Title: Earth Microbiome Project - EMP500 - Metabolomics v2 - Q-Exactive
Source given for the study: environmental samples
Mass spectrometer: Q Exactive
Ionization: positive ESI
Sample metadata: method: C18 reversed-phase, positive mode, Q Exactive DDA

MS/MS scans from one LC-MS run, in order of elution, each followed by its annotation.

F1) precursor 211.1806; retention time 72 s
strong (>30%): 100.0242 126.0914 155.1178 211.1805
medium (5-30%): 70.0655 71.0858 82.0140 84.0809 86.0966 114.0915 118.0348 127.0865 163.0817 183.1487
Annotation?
Ion formula C12H23N2O+; adduct and structure open.
Fragment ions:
211.1805: C12H23N2O+ (precursor)
183.1487: C10H19N2O+
155.1178: C8H15N2O+
127.0865: C6H11N2O+
126.0914: C7H12NO+
114.0915: C6H12NO+
86.0966: C5H12N+
84.0809: C5H10N+
71.0858: C5H11+
70.0655: C4H8N+

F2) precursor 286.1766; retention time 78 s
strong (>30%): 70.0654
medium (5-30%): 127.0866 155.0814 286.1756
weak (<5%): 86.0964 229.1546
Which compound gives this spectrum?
Ion C13H24N3O4+, likely [M+H]+ of C13H23N3O4; structure open.
Fragment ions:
286.1756: C13H24N3O4+ (precursor)
155.0814: C7H11N2O2+
127.0866: C6H11N2O+
70.0654: C4H8N+
Structure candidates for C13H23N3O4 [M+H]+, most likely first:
Gly-Pro-Ile, CCC(C)C(NC(=O)C1CCCN1C(=O)CN)C(=O)O: 16%
Gly-Pro-Leu, CC(C)CC(NC(=O)C1CCCN1C(=O)CN)C(=O)O: 10%
none of these: 74%

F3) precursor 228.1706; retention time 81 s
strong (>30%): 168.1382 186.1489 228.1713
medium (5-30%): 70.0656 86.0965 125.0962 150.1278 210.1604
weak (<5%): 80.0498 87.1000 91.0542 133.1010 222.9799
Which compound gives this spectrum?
Ion formula probably C11H22N3O2+.
Fragment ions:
228.1713: C11H22N3O2+ (precursor)
210.1604: C11H20N3O+
186.1489: C10H20NO2+
168.1382: C10H18NO+
150.1278: C10H16N+
125.0962: C8H13O+
86.0965: C5H12N+
70.0656: C4H8N+
